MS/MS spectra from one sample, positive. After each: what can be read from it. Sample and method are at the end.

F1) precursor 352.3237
strong (>30%): 335.294 [C22H39O2+]
medium (5-30%): 97.067 109.099 [C8H13+] 119.088 212.202 [C13H26NO+] 212.948 303.180 317.286 [C22H37O+] 336.299 350.183
Interpretation: Ion formula C22H42NO2+; adduct and structure open. (p = 0.94). RT 671 s.

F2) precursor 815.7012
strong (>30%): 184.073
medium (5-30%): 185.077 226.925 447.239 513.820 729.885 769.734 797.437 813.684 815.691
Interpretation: sphingomyelin; SM 42:1;O2; C47H95N2O6P; [M+H]+. RT 695 s.

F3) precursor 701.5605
strong (>30%): 184.072 [C5H15NO4P+]
medium (5-30%): 109.104 135.009 262.140 294.283 376.316 440.869 563.529 699.439 701.560 [C39H78N2O6P+ precursor]
Interpretation: SM 34:2;O2, C39H77N2O6P, [M+H]+; sphingomyelin by its class-specific fragments. Only the total of carbons and double bonds is known. RT 704 s.

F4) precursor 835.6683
strong (>30%): 146.984 [C4H4O4P+] 184.073
medium (5-30%): 478.334 652.606 654.612 831.691 832.685 833.650 833.671 835.666 [C47H93N2NaO6P+ precursor]
Interpretation: Ion formula C47H93N2NaO6P+; adduct and structure open. Another ion of the same compound would help confirm this. (p = 0.96). RT 769 s.

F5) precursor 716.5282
strong (>30%): 150.128 [C10H16N+] 256.265 [C16H34NO+] 575.504 [C37H67O4+] 577.546 714.533 716.529 [C39H75NO8P+ precursor]
medium (5-30%): 135.120 466.293 [C22H45NO7P+] 714.592 714.962
Interpretation: Level 3: PE 34:2 | C39H74NO8P | [M+H]+. RT 832 s.

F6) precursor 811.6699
strong (>30%): 184.072 [C5H15NO4P+]
medium (5-30%): 104.113 172.113 [C12H14N+] 185.076 439.134 625.581 661.811 808.558 809.577 811.670 [C47H92N2O6P+ precursor]
Interpretation: Level 3: SM 42:3;O2 | C47H91N2O6P | [M+H]+. RT 738 s.

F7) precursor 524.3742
strong (>30%): 184.072 [C5H15NO4P+] 524.367 [C26H55NO7P+ precursor]
medium (5-30%): 185.074 193.135 262.956 386.906 398.981 409.843 499.085 522.594
Interpretation: Ion formula C26H55NO7P+; adduct and structure open. Class: Glycerophospholipids. (p = 0.99). RT 597 s.

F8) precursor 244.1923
strong (>30%): 208.170 [C13H22NO+] 226.180 [C13H24NO2+]
medium (5-30%): 121.100 [C9H13+] 138.125 163.149 [C12H19+] 180.171 181.157 [C12H21O+] 209.174 227.180
weak (<5%): 198.185 [C12H24NO+]
Interpretation: Ion C13H26NO3+, likely [M+H]+ of C13H25NO3; structure open. (p = 0.83). RT 363 s.

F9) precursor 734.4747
strong (>30%): 184.073 [C5H15NO4P+] 734.473 [C41H69NO8P+ precursor]
medium (5-30%): 150.128 [C10H16N+] 167.978 401.201 466.237 [C24H37NO6P+] 492.243 591.568 731.528 732.828
Interpretation: Formula only (level 4): ion C41H69NO8P+; adduct uncertain. RT 791 s.

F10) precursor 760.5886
strong (>30%): 184.073 760.584 [C42H83NO8P+ precursor]
medium (5-30%): 279.227 344.212 362.001 376.319 [C24H42NO2+] 388.921 476.859 506.484 696.778
Interpretation: Ion formula C42H83NO8P+; adduct and structure open. Class: Glycerophospholipids. (p = 0.98). RT 706 s.

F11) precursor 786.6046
strong (>30%): 184.074 786.599 [C44H85NO8P+ precursor]
medium (5-30%): 146.979 185.073 200.199 [C12H26NO+] 783.575 783.642 784.582 784.642
weak (<5%): 98.985 [H4O4P+]
Interpretation: Ion formula C44H85NO8P+; adduct and structure open. Class: Glycerophospholipids. (p = 0.91). RT 782 s.

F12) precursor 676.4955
strong (>30%): 350.303 [C22H40NO2+] 535.474 [C34H63O4+] 536.470 [C33H62NO4+] 672.933
medium (5-30%): 173.079 [C8H13O4+] 270.968 351.306 392.394 536.513 612.503
Interpretation: [M+H]+ of PE 31:1, C36H70NO8P (rule-based lipid annotation). RT 724 s.

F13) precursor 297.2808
strong (>30%): 247.242 [C18H31+] 265.252 [C18H33O+]
medium (5-30%): 95.086 [C7H11+] 135.117 [C10H15+] 149.132 [C11H17+] 153.125 195.174 [C13H23O+] 248.247 266.256 297.278 [C19H37O2+ precursor]
Interpretation: Ion formula C19H37O2+; adduct and structure open. Class: Fatty Acyls. (p = 1.00). RT 711 s.

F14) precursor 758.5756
strong (>30%): 184.073 758.569 [C42H81NO8P+ precursor]
medium (5-30%): 125.000 [C2H6O4P+] 266.044 543.495 725.536 726.544 [C41H77NO7P+] 755.578 756.534 756.717
Interpretation: Level 3: PC 34:2 | C42H80NO8P | [M+H]+. Sum composition; the individual chains are not resolved. RT 779 s.

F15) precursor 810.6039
strong (>30%): 184.074
medium (5-30%): 104.104 107.969 124.997 184.034 185.071 497.410 [C30H58O3P+] 592.819 808.591 810.597 [C46H85NO8P+ precursor]
Interpretation: [M+H]+ of PC 38:4, C46H84NO8P (rule-based lipid annotation). RT 731 s.

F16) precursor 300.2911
strong (>30%): 282.278 [C18H36NO+] 283.281 300.289 [C18H38NO2+ precursor]
medium (5-30%): 100.076 [C5H10NO+] 124.109 152.954 239.848 252.271 257.248 [C16H33O2+] 268.122
Interpretation: Ion formula C18H38NO2+; adduct and structure open. (p = 1.00). RT 497 s.

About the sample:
Source: Veillonella oral taxon 158
Mass spectrometer: maXis
Material: biofilm extract
Data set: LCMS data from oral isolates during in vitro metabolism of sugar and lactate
